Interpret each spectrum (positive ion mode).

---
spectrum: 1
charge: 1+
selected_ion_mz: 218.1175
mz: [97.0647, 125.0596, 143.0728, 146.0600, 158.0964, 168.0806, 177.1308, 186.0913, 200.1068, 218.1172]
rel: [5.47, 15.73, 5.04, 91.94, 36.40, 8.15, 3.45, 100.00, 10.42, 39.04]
Likely formula C13H15NO2 ([M+H]+, ion C13H16NO2+). Retention 7.7 min.
Annotated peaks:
97.0647 C6H9O+
125.0596 C7H9O2+
146.0600 C9H8NO+
158.0964 C11H12N+
168.0806 C12H10N+
186.0913 C12H12NO+
200.1068 C13H14NO+
218.1172 C13H16NO2+ precursor

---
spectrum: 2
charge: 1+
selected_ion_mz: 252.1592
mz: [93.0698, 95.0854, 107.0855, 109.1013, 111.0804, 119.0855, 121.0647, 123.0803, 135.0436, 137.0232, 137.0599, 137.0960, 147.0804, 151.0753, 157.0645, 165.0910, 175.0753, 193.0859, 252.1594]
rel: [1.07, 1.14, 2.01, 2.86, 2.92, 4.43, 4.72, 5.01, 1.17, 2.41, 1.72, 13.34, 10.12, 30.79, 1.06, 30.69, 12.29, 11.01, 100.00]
The ion is C14H22NO3+. Retention 5.5 min.
Annotated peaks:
107.0855 C8H11+
109.1013 C8H13+
111.0804 C7H11O+
119.0855 C9H11+
121.0647 C8H9O+
123.0803 C8H11O+
137.0232 C7H5O3+
137.0599 C8H9O2+
137.0960 C9H13O+
147.0804 C10H11O+
151.0753 C9H11O2+
165.0910 C10H13O2+
175.0753 C11H11O2+
193.0859 C11H13O3+
252.1594 C14H22NO3+ precursor

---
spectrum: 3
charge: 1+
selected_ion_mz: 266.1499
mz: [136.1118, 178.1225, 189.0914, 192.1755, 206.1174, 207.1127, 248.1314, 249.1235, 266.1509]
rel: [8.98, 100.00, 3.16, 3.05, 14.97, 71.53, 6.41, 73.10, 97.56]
Tentative composition C13H20N3O3+. Retention 4.5 min.
Annotated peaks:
136.1118 C9H14N+
178.1225 C11H16NO+
206.1174 C12H16NO2+
207.1127 C11H15N2O2+
249.1235 C13H17N2O3+
266.1509 C13H20N3O3+ precursor

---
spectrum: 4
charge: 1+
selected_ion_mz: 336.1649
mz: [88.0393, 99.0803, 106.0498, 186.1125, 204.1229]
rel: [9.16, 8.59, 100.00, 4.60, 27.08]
The ion is C14H26NO8+. Retention 3.8 min.
Annotated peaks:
88.0393 C3H6NO2+
99.0803 C6H11O+
106.0498 C3H8NO3+
186.1125 C9H16NO3+
204.1229 C9H18NO4+

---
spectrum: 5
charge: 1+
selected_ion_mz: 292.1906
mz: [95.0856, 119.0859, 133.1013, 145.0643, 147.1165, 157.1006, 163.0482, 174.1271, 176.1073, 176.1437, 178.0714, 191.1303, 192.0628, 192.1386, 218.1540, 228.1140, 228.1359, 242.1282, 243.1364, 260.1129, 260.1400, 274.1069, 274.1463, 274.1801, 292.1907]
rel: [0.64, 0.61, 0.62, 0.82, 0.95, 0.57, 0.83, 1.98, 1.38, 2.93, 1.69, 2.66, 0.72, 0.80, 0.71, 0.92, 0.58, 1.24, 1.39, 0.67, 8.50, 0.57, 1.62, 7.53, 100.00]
Likely formula C17H25NO3 ([M+H]+, ion C17H26NO3+). Retention 4.0 min.
Annotated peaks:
95.0856 C7H11+
119.0859 C9H11+
133.1013 C10H13+
145.0643 C10H9O+
147.1165 C11H15+
157.1006 C12H13+
174.1271 C12H16N+
176.1073 C11H14NO+
176.1437 C12H18N+
191.1303 C12H17NO+•
192.1386 C12H18NO+
218.1540 C14H20NO+
228.1140 C15H16O2+•
260.1400 C16H20O3+•
274.1801 C17H24NO2+
292.1907 C17H26NO3+ precursor

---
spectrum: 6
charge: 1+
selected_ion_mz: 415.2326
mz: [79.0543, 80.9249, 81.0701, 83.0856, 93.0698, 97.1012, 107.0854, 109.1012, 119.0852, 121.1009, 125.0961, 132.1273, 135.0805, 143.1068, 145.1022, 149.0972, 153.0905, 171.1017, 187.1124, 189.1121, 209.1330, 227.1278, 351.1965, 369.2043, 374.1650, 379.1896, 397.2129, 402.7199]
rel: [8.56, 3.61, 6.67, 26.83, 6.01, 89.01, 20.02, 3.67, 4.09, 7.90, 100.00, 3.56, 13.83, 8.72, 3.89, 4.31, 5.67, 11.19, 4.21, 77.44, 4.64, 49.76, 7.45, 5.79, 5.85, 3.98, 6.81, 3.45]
The ion is C21H35O8+. Retention 8.0 min.
Annotated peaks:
79.0543 C6H7+
81.0701 C6H9+
83.0856 C6H11+
93.0698 C7H9+
97.1012 C7H13+
107.0854 C8H11+
119.0852 C9H11+
121.1009 C9H13+
125.0961 C8H13O+
135.0805 C9H11O+
143.1068 C8H15O2+
153.0905 C9H13O2+
171.1017 C9H15O3+
187.1124 C13H15O+
189.1121 C9H17O4+
209.1330 C16H17+
227.1278 C12H19O4+

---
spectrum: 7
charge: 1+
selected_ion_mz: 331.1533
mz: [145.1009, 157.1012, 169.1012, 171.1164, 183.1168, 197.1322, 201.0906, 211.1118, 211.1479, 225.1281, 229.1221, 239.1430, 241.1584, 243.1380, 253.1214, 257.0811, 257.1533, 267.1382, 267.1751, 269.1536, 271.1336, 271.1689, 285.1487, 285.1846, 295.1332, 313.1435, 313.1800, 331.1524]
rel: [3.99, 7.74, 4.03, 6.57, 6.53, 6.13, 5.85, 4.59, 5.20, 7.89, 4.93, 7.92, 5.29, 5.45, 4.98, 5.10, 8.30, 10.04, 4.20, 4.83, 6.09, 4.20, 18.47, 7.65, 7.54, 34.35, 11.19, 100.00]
The ion is C19H23O5+. Retention 6.5 min.
Annotated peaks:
145.1009 C11H13+
157.1012 C12H13+
169.1012 C13H13+
171.1164 C13H15+
183.1168 C14H15+
197.1322 C15H17+
201.0906 C13H13O2+
211.1118 C15H15O+
211.1479 C16H19+
225.1281 C16H17O+
229.1221 C15H17O2+
239.1430 C17H19O+
241.1584 C17H21O+
243.1380 C16H19O2+
253.1214 C17H17O2+
257.0811 C15H13O4+
257.1533 C17H21O2+
267.1382 C18H19O2+
269.1536 C18H21O2+
271.1336 C17H19O3+
285.1487 C18H21O3+
295.1332 C19H19O3+
313.1435 C19H21O4+
331.1524 C19H23O5+ precursor

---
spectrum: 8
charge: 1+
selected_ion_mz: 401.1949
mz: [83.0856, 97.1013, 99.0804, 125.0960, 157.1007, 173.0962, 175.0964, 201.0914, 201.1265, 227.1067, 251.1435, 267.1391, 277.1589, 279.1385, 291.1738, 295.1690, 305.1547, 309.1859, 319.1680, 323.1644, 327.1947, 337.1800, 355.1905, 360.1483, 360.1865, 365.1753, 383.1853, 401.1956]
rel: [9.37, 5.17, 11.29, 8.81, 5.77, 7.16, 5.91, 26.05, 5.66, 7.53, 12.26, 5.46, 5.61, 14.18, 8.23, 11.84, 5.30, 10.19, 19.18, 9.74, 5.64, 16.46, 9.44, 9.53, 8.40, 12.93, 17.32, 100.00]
Tentative composition C23H29O6+. Retention 7.4 min.
Annotated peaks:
83.0856 C6H11+
97.1013 C7H13+
99.0804 C6H11O+
125.0960 C8H13O+
157.1007 C12H13+
173.0962 C12H13O+
175.0964 C8H15O4+
201.0914 C13H13O2+
201.1265 C14H17O+
227.1067 C15H15O2+
251.1435 C18H19O+
277.1589 C20H21O+
279.1385 C19H19O2+
291.1738 C21H23O+
295.1690 C20H23O2+
305.1547 C21H21O2+
309.1859 C21H25O2+
319.1680 C22H23O2+
323.1644 C21H23O3+
327.1947 C21H27O3+
337.1800 C22H25O3+
355.1905 C22H27O4+
365.1753 C23H25O4+
383.1853 C23H27O5+
401.1956 C23H29O6+ precursor

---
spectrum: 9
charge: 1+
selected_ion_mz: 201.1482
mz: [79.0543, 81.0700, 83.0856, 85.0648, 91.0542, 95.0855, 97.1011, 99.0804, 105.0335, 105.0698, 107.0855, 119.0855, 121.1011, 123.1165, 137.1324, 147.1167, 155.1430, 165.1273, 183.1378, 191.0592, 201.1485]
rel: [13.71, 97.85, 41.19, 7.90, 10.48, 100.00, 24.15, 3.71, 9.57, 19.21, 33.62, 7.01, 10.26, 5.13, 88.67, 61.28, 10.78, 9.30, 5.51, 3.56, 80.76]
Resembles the [M+H-H2O]+ spectrum of Brassylic acid (O=C(O)CCCCCCCCCCCC(=O)O, m/z 227.1642); the precursor differs by -C2H2. Ion formula C11H21O3+. The formula is firmer than the structure. Retention 7.4 min.
Annotated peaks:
79.0543 C6H7+
81.0700 C6H9+
83.0856 C6H11+
85.0648 C5H9O+
91.0542 C7H7+
95.0855 C7H11+
97.1011 C7H13+
99.0804 C6H11O+
105.0698 C8H9+
107.0855 C8H11+
119.0855 C9H11+
121.1011 C9H13+
123.1165 C9H15+
137.1324 C10H17+
147.1167 C11H15+
155.1430 C10H19O+
165.1273 C11H17O+
183.1378 C11H19O2+
201.1485 C11H21O3+ precursor

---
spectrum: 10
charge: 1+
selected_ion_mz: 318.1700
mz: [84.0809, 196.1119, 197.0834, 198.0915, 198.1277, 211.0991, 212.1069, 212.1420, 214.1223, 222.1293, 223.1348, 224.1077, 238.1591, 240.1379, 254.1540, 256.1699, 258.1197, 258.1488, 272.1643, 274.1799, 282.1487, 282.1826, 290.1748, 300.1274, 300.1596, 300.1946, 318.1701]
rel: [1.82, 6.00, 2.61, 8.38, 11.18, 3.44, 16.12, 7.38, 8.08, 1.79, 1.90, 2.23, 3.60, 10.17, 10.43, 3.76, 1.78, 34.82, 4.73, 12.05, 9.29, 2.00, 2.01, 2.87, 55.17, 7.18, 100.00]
The ion is C18H24NO4+. Retention 4.1 min.
Annotated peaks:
196.1119 C14H14N+
198.0915 C13H12NO+
198.1277 C14H16N+
212.1069 C14H14NO+
214.1223 C14H16NO+
224.1077 C15H14NO+
238.1591 C17H20N+
240.1379 C16H18NO+
254.1540 C17H20NO+
256.1699 C17H22NO+
258.1488 C16H20NO2+
272.1643 C17H22NO2+
274.1799 C17H24NO2+
282.1487 C18H20NO2+
300.1596 C18H22NO3+
318.1701 C18H24NO4+ precursor

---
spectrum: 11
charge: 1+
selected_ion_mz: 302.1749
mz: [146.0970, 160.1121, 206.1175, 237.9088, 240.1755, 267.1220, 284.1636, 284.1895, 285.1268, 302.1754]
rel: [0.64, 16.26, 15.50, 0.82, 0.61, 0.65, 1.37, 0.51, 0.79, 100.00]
Likely formula C18H23NO3 ([M+H]+, ion C18H24NO3+). Retention 3.6 min.
Annotated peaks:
160.1121 C11H14N+
206.1175 C12H16NO2+
284.1636 C18H22NO2+
302.1754 C18H24NO3+ precursor

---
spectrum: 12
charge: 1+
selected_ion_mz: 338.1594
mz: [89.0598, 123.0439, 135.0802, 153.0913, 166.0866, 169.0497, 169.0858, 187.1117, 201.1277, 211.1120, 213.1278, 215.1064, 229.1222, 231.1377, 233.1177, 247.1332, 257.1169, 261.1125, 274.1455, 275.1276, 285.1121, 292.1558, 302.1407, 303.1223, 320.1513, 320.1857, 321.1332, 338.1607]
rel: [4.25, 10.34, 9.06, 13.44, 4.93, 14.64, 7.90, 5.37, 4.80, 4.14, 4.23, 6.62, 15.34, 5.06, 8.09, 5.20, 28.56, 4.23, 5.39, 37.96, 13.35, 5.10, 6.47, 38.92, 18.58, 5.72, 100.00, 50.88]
The ion is C17H24NO6+. Retention 4.7 min.
Annotated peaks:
89.0598 C4H9O2+
123.0439 C7H7O2+
135.0802 C9H11O+
153.0913 C9H13O2+
166.0866 C9H12NO2+
169.0497 C8H9O4+
169.0858 C9H13O3+
187.1117 C13H15O+
201.1277 C14H17O+
211.1120 C15H15O+
213.1278 C15H17O+
215.1064 C14H15O2+
229.1222 C15H17O2+
231.1377 C15H19O2+
233.1177 C14H17O3+
247.1332 C15H19O3+
257.1169 C16H17O3+
261.1125 C15H17O4+
275.1276 C16H19O4+
285.1121 C17H17O4+
303.1223 C17H19O5+
321.1332 C17H21O6+
338.1607 C17H24NO6+ precursor

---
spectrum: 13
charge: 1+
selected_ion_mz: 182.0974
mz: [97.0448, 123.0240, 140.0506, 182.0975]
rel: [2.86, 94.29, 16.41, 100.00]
Likely formula C10H12FNO ([M+H]+, ion C10H13FNO+). Retention 6.3 min.
Annotated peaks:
123.0240 C7H4FO+
140.0506 C7H7FNO+
182.0975 C10H13FNO+ precursor
Candidates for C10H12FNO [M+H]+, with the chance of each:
2-fluoro-N-propylbenzamide, CCCNC(=O)c1ccccc1F, p=0.30
4-fluoro-N-propylbenzamide, CCCNC(=O)c1ccc(F)cc1, p=0.10
something else, p=0.60

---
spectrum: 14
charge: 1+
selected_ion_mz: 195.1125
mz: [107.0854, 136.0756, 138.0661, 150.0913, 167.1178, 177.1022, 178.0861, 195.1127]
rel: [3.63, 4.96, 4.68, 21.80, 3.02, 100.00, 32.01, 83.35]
The ion is C10H15N2O2+. Retention 2.9 min.
Annotated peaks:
136.0756 C8H10NO+
150.0913 C9H12NO+
177.1022 C10H13N2O+
178.0861 C10H12NO2+
195.1127 C10H15N2O2+ precursor

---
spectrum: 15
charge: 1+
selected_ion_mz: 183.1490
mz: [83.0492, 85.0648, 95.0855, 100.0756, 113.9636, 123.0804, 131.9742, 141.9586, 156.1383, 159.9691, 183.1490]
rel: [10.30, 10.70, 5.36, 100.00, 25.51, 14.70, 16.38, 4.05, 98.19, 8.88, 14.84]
Likely formula C10H18N2O ([M+H]+, ion C10H19N2O+). Retention 5.9 min.
Annotated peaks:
83.0492 C5H7O+
85.0648 C5H9O+
95.0855 C7H11+
100.0756 C5H10NO+
123.0804 C8H11O+
156.1383 C9H18NO+
183.1490 C10H19N2O+ precursor

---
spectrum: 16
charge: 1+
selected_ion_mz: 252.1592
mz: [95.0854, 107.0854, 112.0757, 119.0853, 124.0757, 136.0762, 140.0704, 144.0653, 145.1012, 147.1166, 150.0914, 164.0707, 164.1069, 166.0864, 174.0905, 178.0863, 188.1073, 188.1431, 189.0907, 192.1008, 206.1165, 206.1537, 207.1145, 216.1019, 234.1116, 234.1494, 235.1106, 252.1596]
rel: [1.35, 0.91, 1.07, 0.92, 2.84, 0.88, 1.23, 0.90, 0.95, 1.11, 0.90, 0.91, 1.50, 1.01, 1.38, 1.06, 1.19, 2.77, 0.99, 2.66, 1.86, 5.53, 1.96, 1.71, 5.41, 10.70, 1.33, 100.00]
The ion is C14H22NO3+. Retention 3.0 min.
Annotated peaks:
95.0854 C7H11+
107.0854 C8H11+
112.0757 C6H10NO+
119.0853 C9H11+
124.0757 C7H10NO+
136.0762 C8H10NO+
140.0704 C7H10NO2+
144.0653 C6H10NO3+
145.1012 C11H13+
147.1166 C11H15+
150.0914 C9H12NO+
164.0707 C9H10NO2+
164.1069 C10H14NO+
166.0864 C9H12NO2+
174.0905 C11H12NO+
178.0863 C10H12NO2+
188.1073 C12H14NO+
188.1431 C13H18N+
189.0907 C12H13O2+
206.1537 C13H20NO+
234.1494 C14H20NO2+
252.1596 C14H22NO3+ precursor

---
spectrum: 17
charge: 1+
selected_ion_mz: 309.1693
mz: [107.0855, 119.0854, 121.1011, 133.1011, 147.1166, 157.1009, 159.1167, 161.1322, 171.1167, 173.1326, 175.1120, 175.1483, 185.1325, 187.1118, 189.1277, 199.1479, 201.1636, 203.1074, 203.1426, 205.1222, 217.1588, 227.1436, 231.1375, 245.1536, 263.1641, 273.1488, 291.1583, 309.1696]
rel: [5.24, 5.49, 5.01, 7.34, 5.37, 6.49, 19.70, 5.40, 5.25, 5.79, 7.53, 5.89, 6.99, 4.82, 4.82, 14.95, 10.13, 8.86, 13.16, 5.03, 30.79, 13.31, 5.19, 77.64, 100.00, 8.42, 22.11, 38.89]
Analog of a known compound (CC(C(=O)O)=C1CCC2(C)CCC(O)C(C)C2C1=O); mass difference +42.0106, +C2H2O. Ion C17H25O5+, neutral C17H24O5. The scaffold is a hypothesis. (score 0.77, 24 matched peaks). Retention 7.6 min.
Annotated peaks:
107.0855 C8H11+
119.0854 C9H11+
121.1011 C9H13+
133.1011 C10H13+
147.1166 C11H15+
157.1009 C12H13+
159.1167 C12H15+
161.1322 C12H17+
175.1120 C12H15O+
175.1483 C13H19+
185.1325 C14H17+
187.1118 C13H15O+
189.1277 C13H17O+
203.1074 C13H15O2+
203.1426 C14H19O+
217.1588 C15H21O+
227.1436 C16H19O+
231.1375 C15H19O2+
245.1536 C16H21O2+
263.1641 C16H23O3+
273.1488 C17H21O3+
291.1583 C17H23O4+
309.1696 C17H25O5+ precursor

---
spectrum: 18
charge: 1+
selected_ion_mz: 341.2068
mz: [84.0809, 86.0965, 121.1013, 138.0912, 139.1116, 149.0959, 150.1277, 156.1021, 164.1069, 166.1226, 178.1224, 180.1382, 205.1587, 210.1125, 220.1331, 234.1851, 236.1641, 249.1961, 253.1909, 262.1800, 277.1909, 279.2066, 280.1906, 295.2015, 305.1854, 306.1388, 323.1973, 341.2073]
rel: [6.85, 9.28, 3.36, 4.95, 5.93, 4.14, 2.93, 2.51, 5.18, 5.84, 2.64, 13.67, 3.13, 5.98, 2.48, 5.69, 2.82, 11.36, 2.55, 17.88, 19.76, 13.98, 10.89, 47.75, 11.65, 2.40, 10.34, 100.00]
Likely formula C17H28N2O5 ([M+H]+, ion C17H29N2O5+). Retention 5.3 min.
Annotated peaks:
84.0809 C5H10N+
86.0965 C5H12N+
121.1013 C9H13+
138.0912 C8H12NO+
139.1116 C9H15O+
149.0959 C10H13O+
150.1277 C10H16N+
156.1021 C8H14NO2+
164.1069 C10H14NO+
166.1226 C10H16NO+
178.1224 C11H16NO+
180.1382 C11H18NO+
205.1587 C14H21O+
210.1125 C11H16NO3+
220.1331 C13H18NO2+
234.1851 C15H24NO+
236.1641 C14H22NO2+
249.1961 C15H25N2O+
253.1909 C14H25N2O2+
262.1800 C16H24NO2+
277.1909 C16H25N2O2+
279.2066 C16H27N2O2+
280.1906 C16H26NO3+
295.2015 C16H27N2O3+
305.1854 C17H25N2O3+
323.1973 C17H27N2O4+
341.2073 C17H29N2O5+ precursor

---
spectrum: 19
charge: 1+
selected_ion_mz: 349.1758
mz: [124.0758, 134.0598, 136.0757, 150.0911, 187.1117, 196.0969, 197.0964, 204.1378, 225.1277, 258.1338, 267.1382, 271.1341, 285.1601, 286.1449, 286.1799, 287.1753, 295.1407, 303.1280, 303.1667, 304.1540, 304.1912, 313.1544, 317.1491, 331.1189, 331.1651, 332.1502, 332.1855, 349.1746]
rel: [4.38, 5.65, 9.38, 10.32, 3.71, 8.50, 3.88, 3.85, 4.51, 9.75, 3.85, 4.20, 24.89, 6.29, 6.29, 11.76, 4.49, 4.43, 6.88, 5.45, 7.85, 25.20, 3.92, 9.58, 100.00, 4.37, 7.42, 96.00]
Likely formula C18H24N2O5 ([M+H]+, ion C18H25N2O5+). Retention 4.4 min.
Annotated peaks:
124.0758 C7H10NO+
134.0598 C8H8NO+
136.0757 C8H10NO+
150.0911 C9H12NO+
196.0969 C10H14NO3+
225.1277 C16H17O+
258.1338 C12H20NO5+
285.1601 C17H21N2O2+
287.1753 C17H23N2O2+
304.1540 C17H22NO4+
313.1544 C18H21N2O3+
331.1651 C18H23N2O4+
332.1502 C18H22NO5+
349.1746 C18H25N2O5+ precursor

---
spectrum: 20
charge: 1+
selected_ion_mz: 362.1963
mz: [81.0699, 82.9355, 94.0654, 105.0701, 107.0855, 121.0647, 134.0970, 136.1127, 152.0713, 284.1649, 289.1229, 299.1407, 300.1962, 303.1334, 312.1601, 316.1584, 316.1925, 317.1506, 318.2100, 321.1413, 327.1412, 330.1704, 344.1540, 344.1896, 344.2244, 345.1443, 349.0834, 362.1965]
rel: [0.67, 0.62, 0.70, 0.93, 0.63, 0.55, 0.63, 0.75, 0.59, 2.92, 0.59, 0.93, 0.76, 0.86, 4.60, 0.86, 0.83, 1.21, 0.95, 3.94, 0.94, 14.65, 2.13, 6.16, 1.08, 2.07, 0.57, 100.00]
The ion is C20H28NO5+. Retention 3.5 min.
Annotated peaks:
81.0699 C6H9+
94.0654 C6H8N+
105.0701 C8H9+
107.0855 C8H11+
134.0970 C9H12N+
136.1127 C9H14N+
152.0713 C8H10NO2+
284.1649 C18H22NO2+
300.1962 C19H26NO2+
312.1601 C19H22NO3+
330.1704 C19H24NO4+
362.1965 C20H28NO5+ precursor

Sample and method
Source given for the study: environmental samples
MS platform: Q Exactive
Sample: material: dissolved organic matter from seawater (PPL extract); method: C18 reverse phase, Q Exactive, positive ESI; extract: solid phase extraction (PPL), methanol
Title: Lab ETNP 2017 and 2018
